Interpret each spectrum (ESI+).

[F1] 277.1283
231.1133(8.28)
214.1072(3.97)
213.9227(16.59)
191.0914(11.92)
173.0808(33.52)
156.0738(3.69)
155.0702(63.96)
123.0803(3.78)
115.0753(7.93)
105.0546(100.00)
C12H21O7+; most likely C12H20O7 as [M+H]+. No structure assigned. Confidence 0.97. Retention time: 3.1 min.
Ranked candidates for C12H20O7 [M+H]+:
3R-[3R-(3R-Hydroxybutyryloxy)-butyryloxy)buteric acid, CC(O)CC(=O)OC(C)CC(=O)OC(C)CC(=O)O 46%
none of these 54%
Peaks:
105.0546 C4H9O3+
115.0753 C6H11O2+
155.0702 C8H11O3+
173.0808 C8H13O4+
191.0914 C8H15O5+

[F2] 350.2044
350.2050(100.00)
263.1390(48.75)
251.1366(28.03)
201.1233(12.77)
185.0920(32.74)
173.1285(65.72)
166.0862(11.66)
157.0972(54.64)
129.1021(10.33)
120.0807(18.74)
C16H29N3NaO4+; most likely C16H29N3O4 as [M+Na]+. No structure assigned. Confidence 0.99. Retention time: 2.0 min.
Peaks:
157.0972 C7H13N2O2+
166.0862 C9H12NO2+
173.1285 C8H17N2O2+
185.0920 C8H13N2O3+
201.1233 C9H17N2O3+
251.1366 C11H20N2NaO3+
263.1390 C14H19N2O3+
350.2050 C16H29N3NaO4+ (precursor)

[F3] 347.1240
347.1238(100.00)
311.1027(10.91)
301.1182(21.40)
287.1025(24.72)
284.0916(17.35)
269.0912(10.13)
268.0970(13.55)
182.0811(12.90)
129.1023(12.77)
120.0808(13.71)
C17H19N2O6+; most likely C17H18N2O6 as [M+H]+. No structure assigned. Confidence 0.72. Retention time: 2.3 min.
Peaks:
182.0811 C9H12NO3+
268.0970 C16H14NO3+
269.0912 C15H13N2O3+
284.0916 C16H14NO4+
287.1025 C15H15N2O4+
301.1182 C16H17N2O4+
311.1027 C17H15N2O4+
347.1238 C17H19N2O6+ (precursor)

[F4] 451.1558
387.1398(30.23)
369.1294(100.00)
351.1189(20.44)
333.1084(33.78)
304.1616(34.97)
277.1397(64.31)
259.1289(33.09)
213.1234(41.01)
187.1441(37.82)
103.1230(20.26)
C17H27N2O12+; most likely C17H26N2O12 as [M+H]+. No structure assigned. Likely class: Carboxylic acids and derivatives. Confidence 0.99. Retention time: 0.8 min.
Ranked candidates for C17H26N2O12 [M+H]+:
O=C(O)CC(O)(CC(=O)NCCCCCNC(=O)CC(O)(CC(=O)O)C(=O)O)C(=O)O (in silico) 13%
none of these 87%
Peaks:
103.1230 C5H15N2+
187.1441 C9H19N2O2+
213.1234 C10H17N2O3+
259.1289 C11H19N2O5+
277.1397 C11H21N2O6+
333.1084 C16H17N2O6+
351.1189 C16H19N2O7+
369.1294 C16H21N2O8+
387.1398 C16H23N2O9+

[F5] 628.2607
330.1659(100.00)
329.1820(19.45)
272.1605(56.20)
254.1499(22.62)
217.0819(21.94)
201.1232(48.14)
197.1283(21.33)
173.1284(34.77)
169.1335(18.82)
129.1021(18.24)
C23H43N5O13P+; most likely C23H42N5O13P as [M+H]+. No structure assigned. Confidence 0.99. Retention time: 2.4 min.
Peaks:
169.1335 C9H17N2O+
173.1284 C8H17N2O2+
197.1283 C10H17N2O2+
201.1232 C9H17N2O3+
217.0819 C8H13N2O5+
254.1499 C12H20N3O3+
272.1605 C12H22N3O4+
330.1659 C14H24N3O6+

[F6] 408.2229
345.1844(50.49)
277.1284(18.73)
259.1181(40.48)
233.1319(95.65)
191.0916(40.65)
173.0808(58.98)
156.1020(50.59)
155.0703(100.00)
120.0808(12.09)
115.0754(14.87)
Ion formula C18H34NO9+; adduct and structure open. Confidence 0.99. Retention time: 4.0 min.
Peaks:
115.0754 C6H11O2+
155.0703 C8H11O3+
156.1020 C8H14NO2+
173.0808 C8H13O4+
191.0916 C8H15O5+
259.1181 C12H19O6+
277.1284 C12H21O7+

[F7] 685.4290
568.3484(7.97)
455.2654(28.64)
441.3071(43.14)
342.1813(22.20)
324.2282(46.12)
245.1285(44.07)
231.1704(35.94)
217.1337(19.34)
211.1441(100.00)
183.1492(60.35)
C36H57N6O7+; most likely C36H56N6O7 as [M+H]+. No structure assigned. Likely class: Polypeptides. Confidence 0.96. Retention time: 4.1 min.
Ranked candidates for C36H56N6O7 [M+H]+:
CCC(C)C(NC(=O)C(NC(=O)C1CCCN1C(=O)C(Cc1ccccc1)NC(=O)C1CCCN1)C(C)CC)C(=O)NC(C(=O)O)C(C)C 30%
none of these 70%
Peaks:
183.1492 C10H19N2O+
211.1441 C11H19N2O2+
217.1337 C13H17N2O+
231.1704 C11H23N2O3+
245.1285 C14H17N2O2+
324.2282 C17H30N3O3+
342.1813 C19H24N3O3+
441.3071 C22H41N4O5+
455.2654 C25H35N4O4+
568.3484 C31H46N5O5+

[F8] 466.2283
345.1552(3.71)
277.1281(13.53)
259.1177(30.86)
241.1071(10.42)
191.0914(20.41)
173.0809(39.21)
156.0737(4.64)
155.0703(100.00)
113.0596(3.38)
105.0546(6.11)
C20H36NO11+; most likely C20H32O11 as [M+NH4]+. No structure assigned. Likely class: Carboxylic acids and derivatives. Confidence 0.99. Retention time: 4.7 min.
Ranked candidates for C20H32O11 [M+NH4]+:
CC(O)CC(=O)OC(C)CC(=O)OC(C)CC(=O)OC(C)CC(=O)OC(C)CC(=O)O 38%
none of these 62%
Peaks:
105.0546 C4H9O3+
155.0703 C8H11O3+
173.0809 C8H13O4+
191.0914 C8H15O5+
241.1071 C12H17O5+
259.1177 C12H19O6+
277.1281 C12H21O7+

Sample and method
Organism: Pseudomonas sp. GM48
MS platform: Q Exactive
Material: culture supernatant
Extract: methanol-water (1:1)
Method: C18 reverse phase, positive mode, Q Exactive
Medium: R2A
Strain: Pseudomonas sp. GM48
Project: Populus trees 153 microbial isolates
Repository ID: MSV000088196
